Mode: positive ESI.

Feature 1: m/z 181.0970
181.096 55 precursor
153.138 42
153.102 39 C8H13N2O+ (CO lost)
111.036 27
70.065 100 C4H8N+ (C5H5NO2 lost)
67.036 30
ID: The ion is C9H13N2O2+. RT = 0.3 min CE 50.

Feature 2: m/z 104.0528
61.011 75 C2H5S+ (C2H5N lost)
60.081 6 C3H10N+ (CS lost)
58.065 10 C3H8N+ (CH2S lost)
56.049 100 C3H6N+ (CH4S lost)
ID: The ion is C4H10NS+. Possibly formed in the source. RT = 0.3 min CE 50.

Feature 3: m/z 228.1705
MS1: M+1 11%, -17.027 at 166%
211.145 93 C11H19N2O2+ (NH3 lost)
171.925 20
127.087 49 C6H11N2O+ (C5H11NO lost)
123.960 23
112.076 33 C6H10NO+ (C5H12N2O lost)
103.909 23
99.092 27 C5H11N2+ (C6H11NO2 lost)
84.081 100 C5H10N+ (C6H12N2O2 lost)
79.073 21
72.081 37 C4H10N+ (C7H12N2O2 lost)
70.065 46 C4H8N+ (C7H14N2O2 lost)
ID: The ion is C11H22N3O2+. RT = 0.3 min CE 50.

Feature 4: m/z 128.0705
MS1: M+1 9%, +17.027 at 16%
128.071 64 precursor
118.037 17
100.076 65 C5H10NO+ (CO lost)
82.065 100 C5H8N+ (CH2O2 lost)
70.065 46 C4H8N+ (C2H2O2 lost)
55.054 30 C4H7+ (C2H3NO2 lost)
41.045 17
ID: The ion is C6H10NO2+. RT = 0.3 min CE 50.
Possible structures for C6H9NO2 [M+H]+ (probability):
21% 5,6,7,7a-tetrahydro-3H-pyrrolo[1,2-c][1,3]oxazol-1-one, O=C1OCN2CCCC12
79% none of these

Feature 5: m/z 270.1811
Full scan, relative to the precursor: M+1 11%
225.160 94 C12H21N2O2+ (CH3NO lost)
213.950 24
141.103 55 C7H13N2O+ (C6H11NO2 lost)
112.076 100 C6H10NO+ (C7H14N2O2 lost)
86.096 51 C5H12N+ (C8H12N2O3 lost)
84.081 84 C5H10N+ (C8H14N2O3 lost)
66.958 25
55.085 24
ID: The ion is C13H24N3O3+. Class: Carboxylic acids and derivatives. RT = 0.3 min CE 50.

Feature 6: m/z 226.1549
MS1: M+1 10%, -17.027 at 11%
209.128 100 C11H17N2O2+ (NH3 lost)
181.133 20 C10H17N2O+ (CH3NO lost)
154.074 22 C7H10N2O2+•
125.071 82 C6H9N2O+ (C5H11NO lost)
85.026 15
84.081 27 C5H10N+ (C6H10N2O2 lost)
77.915 15
70.065 64 C4H8N+ (C7H12N2O2 lost)
58.074 18
51.051 14
ID: C11H20N3O2+; most likely C11H19N3O2 as [M+H]+. No structure assigned. Class: Carboxylic acids and derivatives. RT = 0.3 min CE 50.
Possible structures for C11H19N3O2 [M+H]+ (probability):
30% NCCCCC1NC(=O)C2CCCN2C1=O
70% none of these

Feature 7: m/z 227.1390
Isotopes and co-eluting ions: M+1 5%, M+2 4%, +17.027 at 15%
206.086 45
153.139 58 C9H17N2+ (C2H2O3 lost)
94.893 34
86.096 50 C5H12N+ (C6H7NO3 lost)
72.081 63 C4H10N+ (C7H9NO3 lost)
70.065 65 C4H8N+ (C7H11NO3 lost)
68.049 66 C4H6N+ (C7H13NO3 lost)
58.065 100 C3H8N+ (C8H11NO3 lost)
ID: The ion is C11H19N2O3+. RT = 0.3 min CE 50.

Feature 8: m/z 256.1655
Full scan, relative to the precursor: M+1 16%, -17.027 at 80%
212.220 35
211.145 100 C11H19N2O2+ (CH3NO lost)
127.086 49 C6H11N2O+ (C6H11NO2 lost)
112.076 74 C6H10NO+ (C6H12N2O2 lost)
84.081 54 C5H10N+ (C7H12N2O3 lost)
72.081 67 C4H10N+ (C8H12N2O3 lost)
ID: The ion is C12H22N3O3+. Class: Carboxylic acids and derivatives. RT = 0.3 min CE 50.

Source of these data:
Acquired on: Thermo Orbitrap Exploris 240
Run type: pooled QC
This injection: material: Bacterial cells
Title: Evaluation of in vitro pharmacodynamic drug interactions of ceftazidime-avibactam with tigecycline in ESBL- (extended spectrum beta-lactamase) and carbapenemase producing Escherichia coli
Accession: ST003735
